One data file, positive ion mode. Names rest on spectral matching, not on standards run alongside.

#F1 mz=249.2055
    57.0703 <0.14> <C4H9+>
    59.0496 <1.00> <C3H7O+>
    60.0530 <0.04>
    115.1118 <0.10> <C7H15O+>
    117.0910 <0.04>
    124.0870 <0.02>
    173.1537 <0.03>
Result: C13H29O4+; most likely C13H28O4 as [M+H]+. No structure assigned. Likely class: Organooxygen compounds. It comes off at 20.8 min.
Chance of each structure for C13H28O4 [M+H]+: Tri(propylene glycol) butyl ether, CCCCOCC(C)OCC(C)OCC(C)O: 11% | 2-[2-(2-butoxypropoxy)propoxy]propan-1-ol, CCCCOC(C)COC(C)COC(C)CO: 4% | 3-[3-(3-butoxypropoxy)propoxy]propan-1-ol, CCCCOCCCOCCCOCCCO: 3% | other: 82%

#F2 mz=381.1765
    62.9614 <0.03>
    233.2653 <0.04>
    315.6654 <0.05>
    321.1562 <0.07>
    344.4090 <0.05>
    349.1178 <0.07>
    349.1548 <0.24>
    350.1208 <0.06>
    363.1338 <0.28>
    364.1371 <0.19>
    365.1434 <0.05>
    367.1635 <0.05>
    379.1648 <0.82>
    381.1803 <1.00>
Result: Not annotated. It comes off at 20.6 min.

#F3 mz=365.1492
    197.1073 <0.02>
    251.1547 <0.03>
    290.1040 <0.06>
    291.1091 <0.02>
    303.1118 <0.03>
    304.1154 <0.02>
    305.1280 <1.00> <C19H17N2O2+ loss of C2H4O2>
    306.1315 <0.20>
    307.1421 <0.04>
    333.1228 <0.18> <C20H17N2O3+ loss of CH4O>
    334.1258 <0.05>
    335.1377 <0.04> <C20H19N2O3+ loss of CH2O>
    363.1313 <0.04>
    365.1487 <0.73> <precursor>
Result: C21H21N2O4+; most likely C21H20N2O4 as [M+H]+. No structure assigned. It comes off at 20.7 min.
Chance of each structure for C21H20N2O4 [M+H]+: CCC(O)(C(=O)OC)c1cc2n(c(=O)c1C)Cc1cc3ccccc3nc1-2: 10% | CCC1(O)c2cc3n(c(=O)c2COC1OC)Cc1cc2ccccc2nc1-3: 5% | other: 85%

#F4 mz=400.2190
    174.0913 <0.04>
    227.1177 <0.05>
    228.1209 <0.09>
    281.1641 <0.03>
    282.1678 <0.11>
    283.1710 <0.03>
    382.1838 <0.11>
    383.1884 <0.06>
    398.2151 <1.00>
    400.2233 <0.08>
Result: No annotation. It comes off at 20.7 min.

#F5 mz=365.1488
    290.1044 <0.07>
    303.1117 <0.02>
    305.1282 <1.00> <C19H17N2O2+ loss of C2H4O2>
    306.1313 <0.21>
    333.1231 <0.18> <C20H17N2O3+ loss of CH4O>
    334.1261 <0.04>
    335.1382 <0.04>
    363.1317 <0.02>
    365.1491 <0.62> <precursor>
Result: C21H21N2O4+; most likely C21H20N2O4 as [M+H]+. No structure assigned. It comes off at 20.7 min.
Chance of each structure for C21H20N2O4 [M+H]+: CCC(O)(C(=O)OC)c1cc2n(c(=O)c1C)Cc1cc3ccccc3nc1-2: 10% | CCC1(O)c2cc3n(c(=O)c2COC1OC)Cc1cc2ccccc2nc1-3: 5% | other: 85%

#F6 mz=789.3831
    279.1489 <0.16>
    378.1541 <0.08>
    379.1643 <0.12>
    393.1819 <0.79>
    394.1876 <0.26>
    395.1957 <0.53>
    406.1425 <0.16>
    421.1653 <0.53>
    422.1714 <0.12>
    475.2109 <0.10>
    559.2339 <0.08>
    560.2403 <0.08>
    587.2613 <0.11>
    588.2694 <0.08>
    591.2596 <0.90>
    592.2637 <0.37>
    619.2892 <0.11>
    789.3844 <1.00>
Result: Unknown. It comes off at 20.6 min.

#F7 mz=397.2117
    110.0965 <0.01> <C7H12N+>
    174.0913 <0.13> <C11H12NO+>
    186.0918 <0.01> <C12H12NO+>
    200.1072 <0.02> <C13H14NO+>
    224.1276 <0.01> <C12H18NO3+>
    226.1434 <0.03> <C12H20NO3+>
    227.1178 <0.11> <C14H15N2O+>
    228.1212 <0.02>
    238.1435 <0.02> <C13H20NO3+>
    253.1335 <0.01> <C16H17N2O+>
    281.1648 <0.10> <C18H21N2O+>
    282.1682 <0.02>
    328.1553 <0.01> <C19H22NO4+ loss of C4H7N>
    367.2025 <0.01> <C22H27N2O3+ loss of CH2O>
    381.1806 <0.10> <C22H25N2O4+ loss of CH4>
    382.1855 <0.04>
    395.1971 <0.02>
    397.2121 <1.00> <precursor>
Result: Ion formula C23H29N2O4+; adduct and structure open. May be an in-source fragment. It comes off at 20.4 min.

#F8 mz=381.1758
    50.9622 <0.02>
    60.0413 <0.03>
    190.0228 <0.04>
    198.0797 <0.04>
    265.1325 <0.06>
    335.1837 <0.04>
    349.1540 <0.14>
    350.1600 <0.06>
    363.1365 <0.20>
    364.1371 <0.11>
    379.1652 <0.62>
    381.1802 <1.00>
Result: Unknown. It comes off at 20.5 min.

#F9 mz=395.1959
    174.0917 <0.06> <C11H12NO+>
    186.0921 <0.05> <C12H12NO+>
    199.0856 <0.05> <C12H11N2O+>
    212.0943 <0.09> <C13H12N2O+•>
    213.0988 <0.05>
    227.1177 <0.73> <C14H15N2O+>
    228.1203 <0.14>
    251.1185 <0.09> <C16H15N2O+>
    252.1224 <0.04>
    253.1335 <0.07> <C16H17N2O+>
    279.1493 <0.07> <C18H19N2O+>
    280.1517 <0.06>
    281.1648 <0.67> <C18H21N2O+>
    282.1680 <0.16>
    380.1739 <0.12> <C22H24N2O4+•>
    381.1801 <0.76> <C22H25N2O4+ loss of CH2>
    382.1857 <0.29>
    395.1967 <1.00> <precursor>
Result: Ion formula C23H27N2O4+; adduct and structure open. It comes off at 20.7 min.
Chance of each structure: C=CC1CN2CCC3=c4c(OC)cccc4=NC3=C2CC1C(=COC)C(=O)OC as [M+H]+: 16% | C=CC1C[N+]2([O-])CCc3c([nH]c4cccc(OC)c34)C2CC1C(=COC)C(=O)OC as [M+H-H2O]+: 9% | other: 75%

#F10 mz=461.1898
    162.0547 <0.09> <C9H8NO2+>
    162.0915 <0.03>
    174.0913 <0.36> <C11H12NO+>
    175.0949 <0.08>
    176.0707 <0.10> <C10H10NO2+>
    190.0862 <0.35> <C11H12NO2+>
    191.0899 <0.05>
    202.0860 <0.05> <C12H12NO2+>
    219.1127 <1.00> <C12H15N2O2+>
    220.1161 <0.16>
    286.1288 <0.04> <C13H20NO6+>
    421.1738 <0.04>
    429.1653 <0.17> <C22H25N2O7+ loss of CH4O>
    430.1673 <0.04>
    433.1965 <0.19> <C22H29N2O7+ loss of CO>
    434.2010 <0.05>
    459.2128 <0.22>
    461.1904 <0.15> <precursor>
Result: C23H29N2O8+; most likely C23H28N2O8 as [M+H]+. No structure assigned. It comes off at 20.7 min.

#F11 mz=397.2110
    186.0912 <0.01> <C12H12NO+>
    199.0859 <0.01> <C12H11N2O+>
    211.0860 <0.01> <C13H11N2O+>
    212.0939 <0.01> <C13H12N2O+•>
    214.1103 <0.01>
    227.1177 <0.13> <C14H15N2O+>
    228.1208 <0.02>
    239.1172 <0.01> <C15H15N2O+>
    251.1177 <0.01> <C16H15N2O+>
    253.1330 <0.01> <C16H17N2O+>
    265.1316 <0.01>
    281.1647 <0.12> <C18H21N2O+>
    282.1677 <0.03>
    309.1223 <0.01> <C18H17N2O3+ loss of C5H12O>
    381.1805 <0.11> <C22H25N2O4+ loss of CH4>
    382.1855 <0.05>
    383.1898 <0.01>
    397.2119 <1.00> <precursor>
Result: Ion formula C23H29N2O4+; adduct and structure open. May be an in-source fragment. It comes off at 20.5 min.

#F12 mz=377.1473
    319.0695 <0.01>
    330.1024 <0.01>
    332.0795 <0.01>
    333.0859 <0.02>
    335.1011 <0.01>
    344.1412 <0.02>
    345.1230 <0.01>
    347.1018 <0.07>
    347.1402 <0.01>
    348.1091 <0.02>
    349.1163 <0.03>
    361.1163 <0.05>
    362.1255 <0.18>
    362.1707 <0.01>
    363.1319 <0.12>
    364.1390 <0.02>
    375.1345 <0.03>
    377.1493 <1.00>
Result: Unassigned. It comes off at 20.5 min.

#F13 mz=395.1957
    172.0752 <0.03>
    186.0909 <0.08> <C12H12NO+>
    198.0914 <0.04> <C13H12NO+>
    199.0858 <0.05> <C12H11N2O+>
    211.0858 <0.04>
    212.0939 <0.08>
    214.1095 <0.03>
    227.1173 <1.00> <C14H15N2O+>
    239.1173 <0.06> <C15H15N2O+>
    251.1168 <0.05> <C16H15N2O+>
    253.1330 <0.08> <C16H17N2O+>
    265.1321 <0.03>
    279.1486 <0.03>
    281.1641 <0.83> <C18H21N2O+>
    309.1223 <0.05> <C18H17N2O3+ loss of C5H10O>
    365.1851 <0.03>
    381.1798 <0.65> <C22H25N2O4+ loss of CH2>
    382.1876 <0.12> <C22H26N2O4+•>
Result: Ion formula C23H27N2O4+; adduct and structure open. It comes off at 20.5 min.
Chance of each structure: C=CC1CN2CCC3=c4c(OC)cccc4=NC3=C2CC1C(=COC)C(=O)OC as [M+H]+: 16% | C=CC1C[N+]2([O-])CCc3c([nH]c4cccc(OC)c34)C2CC1C(=COC)C(=O)OC as [M+H-H2O]+: 9% | other: 75%

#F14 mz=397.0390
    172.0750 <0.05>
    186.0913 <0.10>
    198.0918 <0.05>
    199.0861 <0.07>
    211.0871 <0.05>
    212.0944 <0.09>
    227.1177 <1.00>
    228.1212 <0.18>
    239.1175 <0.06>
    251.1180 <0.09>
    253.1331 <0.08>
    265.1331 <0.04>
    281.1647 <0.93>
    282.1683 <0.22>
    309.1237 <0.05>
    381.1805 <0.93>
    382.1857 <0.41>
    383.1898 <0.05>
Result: Unknown. It comes off at 20.6 min.

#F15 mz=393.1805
    211.0869 <0.02> <C13H11N2O+>
    212.0941 <0.04> <C13H12N2O+•>
    227.1176 <0.06> <C14H15N2O+>
    237.1026 <0.02> <C15H13N2O+>
    251.1181 <0.02> <C16H15N2O+>
    262.1098 <0.02> <C17H14N2O+•>
    264.1258 <0.02> <C17H16N2O+•>
    277.1334 <0.08> <C18H17N2O+>
    279.1491 <0.05> <C18H19N2O+>
    319.1449 <0.02> <C20H19N2O2+ loss of C3H6O2>
    376.1422 <0.01>
    377.1483 <0.05> <C22H21N2O4+ loss of CH4>
    378.1568 <0.11> <C22H22N2O4+•>
    379.1102 <0.03>
    379.1627 <0.05>
    380.1710 <0.06> <C22H24N2O4+•>
    391.1650 <0.07>
    393.1808 <1.00> <precursor>
Result: Ion formula C23H25N2O4+; adduct and structure open. It comes off at 20.4 min.

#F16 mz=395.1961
    108.0807 <0.06> <C7H10N+>
    126.0912 <0.06> <C7H12NO+>
    160.0757 <0.05> <C10H10NO+>
    174.0912 <0.85> <C11H12NO+>
    186.0913 <0.07> <C12H12NO+>
    200.1069 <0.16> <C13H14NO+>
    210.1123 <0.08> <C11H16NO3+>
    224.1278 <0.18> <C12H18NO3+>
    227.1176 <0.15> <C14H15N2O+>
    236.1279 <0.14> <C13H18NO3+>
    279.1488 <0.08> <C18H19N2O+>
    281.1652 <0.05> <C18H21N2O+>
    328.1542 <0.07> <C19H22NO4+ loss of C4H5N>
    365.1486 <0.16> <C21H21N2O4+ loss of C2H6>
    380.1724 <0.09> <C22H24N2O4+•>
    381.1783 <0.06>
    393.1812 <0.09>
    395.1964 <1.00> <precursor>
Result: Ion formula C23H27N2O4+; adduct and structure open. May be an in-source fragment. It comes off at 20.3 min.

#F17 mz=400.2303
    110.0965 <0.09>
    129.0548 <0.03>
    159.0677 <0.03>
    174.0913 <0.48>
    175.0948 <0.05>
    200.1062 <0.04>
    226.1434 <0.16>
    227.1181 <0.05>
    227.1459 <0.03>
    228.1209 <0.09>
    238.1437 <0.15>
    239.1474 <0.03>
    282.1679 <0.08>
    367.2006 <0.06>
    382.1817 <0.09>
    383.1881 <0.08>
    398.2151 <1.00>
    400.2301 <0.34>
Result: No confident match or formula. It comes off at 20.8 min.

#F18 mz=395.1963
    172.0752 <0.03>
    186.0909 <0.08> <C12H12NO+>
    198.0914 <0.04>
    199.0858 <0.05> <C12H11N2O+>
    211.0857 <0.04>
    212.0939 <0.08>
    214.1096 <0.03>
    227.1173 <1.00> <C14H15N2O+>
    239.1174 <0.06> <C15H15N2O+>
    251.1170 <0.06> <C16H15N2O+>
    253.1330 <0.08> <C16H17N2O+>
    265.1322 <0.03>
    279.1483 <0.03>
    281.1641 <0.83> <C18H21N2O+>
    309.1227 <0.04> <C18H17N2O3+ loss of C5H10O>
    365.1849 <0.03>
    381.1798 <0.60> <C22H25N2O4+ loss of CH2>
    382.1875 <0.10> <C22H26N2O4+•>
Result: Ion formula C23H27N2O4+; adduct and structure open. It comes off at 20.5 min.
Chance of each structure: C=CC1CN2CCC3=c4c(OC)cccc4=NC3=C2CC1C(=COC)C(=O)OC as [M+H]+: 16% | C=CC1C[N+]2([O-])CCc3c([nH]c4cccc(OC)c34)C2CC1C(=COC)C(=O)OC as [M+H-H2O]+: 9% | other: 75%

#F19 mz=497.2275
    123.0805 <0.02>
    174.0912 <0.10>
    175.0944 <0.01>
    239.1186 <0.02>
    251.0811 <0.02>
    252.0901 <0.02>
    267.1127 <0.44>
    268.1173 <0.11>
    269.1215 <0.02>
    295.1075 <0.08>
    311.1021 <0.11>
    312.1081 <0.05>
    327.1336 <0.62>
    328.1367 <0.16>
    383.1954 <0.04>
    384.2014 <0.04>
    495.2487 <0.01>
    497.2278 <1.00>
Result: No confident match or formula. It comes off at 20.4 min.

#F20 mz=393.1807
    149.0232 <0.03> <C8H5O3+>
    212.0940 <0.05> <C13H12N2O+•>
    227.1177 <0.07> <C14H15N2O+>
    237.1018 <0.03> <C15H13N2O+>
    251.1178 <0.03> <C16H15N2O+>
    264.1258 <0.02> <C17H16N2O+•>
    277.1329 <0.06> <C18H17N2O+>
    279.1489 <0.08> <C18H19N2O+>
    307.1078 <0.02> <C18H15N2O3+ loss of C5H10O>
    319.1436 <0.02> <C20H19N2O2+ loss of C3H6O2>
    335.1361 <0.02>
    377.1491 <0.07> <C22H21N2O4+ loss of CH4>
    378.1565 <0.11> <C22H22N2O4+•>
    379.1104 <0.03>
    379.1635 <0.06> <C22H23N2O4+ loss of CH2>
    380.1718 <0.11> <C22H24N2O4+•>
    391.1651 <0.05>
    393.1810 <1.00> <precursor>
Result: Ion formula C23H25N2O4+; adduct and structure open. It comes off at 20.5 min.

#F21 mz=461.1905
    162.0550 <0.09> <C9H8NO2+>
    162.0919 <0.05> <C10H12NO+>
    174.0912 <0.18> <C11H12NO+>
    176.0703 <0.14> <C10H10NO2+>
    190.0860 <0.40> <C11H12NO2+>
    191.0900 <0.05>
    202.0864 <0.04>
    219.1127 <1.00> <C12H15N2O2+>
    220.1165 <0.15>
    254.1380 <0.05> <C13H20NO4+>
    406.1501 <0.14> <C20H24NO8+ loss of C3H5N>
    421.1737 <0.45> <C21H27NO8+•>
    422.1776 <0.06>
    429.1647 <0.13> <C22H25N2O7+ loss of CH4O>
    430.1681 <0.04>
    433.1973 <0.20> <C22H29N2O7+ loss of CO>
    434.2018 <0.04>
    461.1886 <0.16> <precursor>
Result: C23H29N2O8+; most likely C23H28N2O8 as [M+H]+. No structure assigned. It comes off at 20.7 min.

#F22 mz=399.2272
    75.0443 <0.04>
    110.0965 <0.08> <C7H12N+>
    129.0544 <0.04> <C6H9O3+>
    159.0679 <0.04>
    160.0758 <0.03> <C10H10NO+>
    174.0912 <0.63> <C11H12NO+>
    175.0947 <0.09>
    186.0910 <0.03> <C12H12NO+>
    188.1067 <0.04> <C12H14NO+>
    200.1068 <0.05> <C13H14NO+>
    224.1279 <0.03>
    226.1435 <0.16> <C12H20NO3+>
    227.1471 <0.03>
    238.1437 <0.16> <C13H20NO3+>
    328.1549 <0.04> <C19H22NO4+ loss of C4H9N>
    367.2018 <0.06> <C22H27N2O3+ loss of CH4O>
    397.2122 <0.17>
    399.2274 <1.00> <precursor>
Result: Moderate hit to Mitragynine, CCC1CN2CCc3c([nH]c4cccc(OC)c34)C2CC1C(=COC)C(=O)OC; C23H30N2O4 as [M+H]+. The formula is firmer than the structure. It comes off at 20.4 min.

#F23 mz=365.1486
    290.1036 <0.06>
    303.1122 <0.06> <C19H15N2O2+ loss of C2H6O2>
    304.1163 <0.05>
    305.1282 <1.00> <C19H17N2O2+ loss of C2H4O2>
    306.1315 <0.23>
    307.1372 <0.02>
    333.1231 <0.19> <C20H17N2O3+ loss of CH4O>
    334.1264 <0.05>
    363.1326 <0.04>
    365.1490 <0.61> <precursor>
Result: C21H21N2O4+; most likely C21H20N2O4 as [M+H]+. No structure assigned. It comes off at 20.6 min.
Chance of each structure for C21H20N2O4 [M+H]+: CCC(O)(C(=O)OC)c1cc2n(c(=O)c1C)Cc1cc3ccccc3nc1-2: 10% | CCC1(O)c2cc3n(c(=O)c2COC1OC)Cc1cc2ccccc2nc1-3: 5% | other: 85%

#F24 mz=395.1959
    123.0805 <0.02> <C8H11O+>
    186.0907 <0.03> <C12H12NO+>
    199.0860 <0.02> <C12H11N2O+>
    211.0862 <0.03> <C13H11N2O+>
    212.0942 <0.07> <C13H12N2O+•>
    227.1176 <0.51> <C14H15N2O+>
    237.1018 <0.03> <C15H13N2O+>
    239.1173 <0.03> <C15H15N2O+>
    251.1171 <0.06> <C16H15N2O+>
    253.1336 <0.05> <C16H17N2O+>
    265.1324 <0.02>
    279.1490 <0.06> <C18H19N2O+>
    281.1646 <0.48> <C18H21N2O+>
    309.1221 <0.03> <C18H17N2O3+ loss of C5H10O>
    380.1729 <0.12> <C22H24N2O4+•>
    381.1801 <0.47> <C22H25N2O4+ loss of CH2>
    382.1883 <0.08> <C22H26N2O4+•>
    395.1960 <1.00> <precursor>
Result: Ion formula C23H27N2O4+; adduct and structure open. It comes off at 20.7 min.
Chance of each structure: C=CC1CN2CCC3=c4c(OC)cccc4=NC3=C2CC1C(=COC)C(=O)OC as [M+H]+: 16% | C=CC1C[N+]2([O-])CCc3c([nH]c4cccc(OC)c34)C2CC1C(=COC)C(=O)OC as [M+H-H2O]+: 9% | other: 75%

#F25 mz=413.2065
    110.0964 <0.11> <C7H12N+>
    174.0910 <0.15> <C11H12NO+>
    175.0624 <0.08>
    186.0912 <0.09> <C12H12NO+>
    190.0859 <0.59> <C11H12NO2+>
    214.1096 <1.00> <C13H14N2O+•>
    226.1434 <0.08> <C12H20NO3+>
    227.1175 <0.09> <C14H15N2O+>
    237.0753 <0.28> <C12H13O5+>
    238.1434 <0.07> <C13H20NO3+>
    255.1488 <0.27> <C16H19N2O+>
    269.1644 <0.22> <C17H21N2O+>
    281.1642 <0.09> <C18H21N2O+>
    341.1487 <0.11> <C19H21N2O4+ loss of C4H8O>
    369.1803 <0.07> <C21H25N2O4+ loss of C2H4O>
    383.1958 <0.73> <C22H27N2O4+ loss of CH2O>
    397.2115 <0.69>
    398.2195 <0.28>
Result: C23H29N2O5+; most likely C23H28N2O5 as [M+H]+. No structure assigned. It comes off at 20.4 min.

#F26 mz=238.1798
    57.0703 <0.11> <C4H9+>
    89.0600 <0.04>
    126.0550 <1.00> <C6H8NO2+>
    127.0585 <0.07>
    182.1175 <0.15> <C10H16NO2+ loss of C4H8>
    183.1206 <0.02>
    193.0498 <0.04>
    238.1800 <0.61> <precursor>
Result: C14H24NO2+; most likely C14H23NO2 as [M+H]+. No structure assigned. It comes off at 20.4 min.
Chance of each structure for C14H23NO2 [M+H]+: CC(C)(C)c1cc(N)c(O)c(C(C)(C)C)c1O (in silico): 7% | 3,4-bis(2-methylpropoxy)aniline, CC(C)COc1ccc(N)cc1OCC(C)C: 4% | other: 89%

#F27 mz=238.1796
    57.0703 <0.11> <C4H9+>
    126.0548 <1.00> <C6H8NO2+>
    127.0583 <0.07>
    182.1174 <0.13> <C10H16NO2+ loss of C4H8>
    238.1798 <0.58> <precursor>
Result: C14H24NO2+; most likely C14H23NO2 as [M+H]+. No structure assigned. It comes off at 20.4 min.
Chance of each structure for C14H23NO2 [M+H]+: CC(C)(C)c1cc(N)c(O)c(C(C)(C)C)c1O (in silico): 7% | 3,4-bis(2-methylpropoxy)aniline, CC(C)COc1ccc(N)cc1OCC(C)C: 4% | other: 89%

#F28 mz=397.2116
    75.0444 <0.04> <C3H7O2+>
    108.0809 <0.05> <C7H10N+>
    110.0963 <0.07> <C7H12N+>
    159.0679 <0.06>
    160.0757 <0.05> <C10H10NO+>
    174.0912 <0.87> <C11H12NO+>
    175.0947 <0.06>
    186.0918 <0.05> <C12H12NO+>
    188.1073 <0.04> <C12H14NO+>
    200.1069 <0.12> <C13H14NO+>
    224.1280 <0.11> <C12H18NO3+>
    226.1435 <0.13> <C12H20NO3+>
    236.1278 <0.07> <C13H18NO3+>
    238.1435 <0.14> <C13H20NO3+>
    328.1539 <0.05> <C19H22NO4+ loss of C4H7N>
    367.2013 <0.06> <C22H27N2O3+ loss of CH2O>
    395.1968 <0.10>
    397.2121 <1.00> <precursor>
Result: Ion formula C23H29N2O4+; adduct and structure open. May be an in-source fragment. It comes off at 20.4 min.

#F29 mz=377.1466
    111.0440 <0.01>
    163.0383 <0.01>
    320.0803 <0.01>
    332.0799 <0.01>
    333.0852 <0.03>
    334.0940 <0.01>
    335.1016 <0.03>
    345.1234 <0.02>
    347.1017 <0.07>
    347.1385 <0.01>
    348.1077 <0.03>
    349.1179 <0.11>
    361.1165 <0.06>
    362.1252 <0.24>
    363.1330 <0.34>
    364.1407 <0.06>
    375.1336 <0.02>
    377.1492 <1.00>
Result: No confident match or formula. It comes off at 20.6 min.

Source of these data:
Source: Mitragyna speciosa
MS platform: Q Exactive Plus
Sample: material: leaf; strain: red vein; method: positive mode, Q Exactive Plus
Dataset: Mitragyna speciosa alkaloid fraction from MeOH crude extract
Tags: Natural Product
Repository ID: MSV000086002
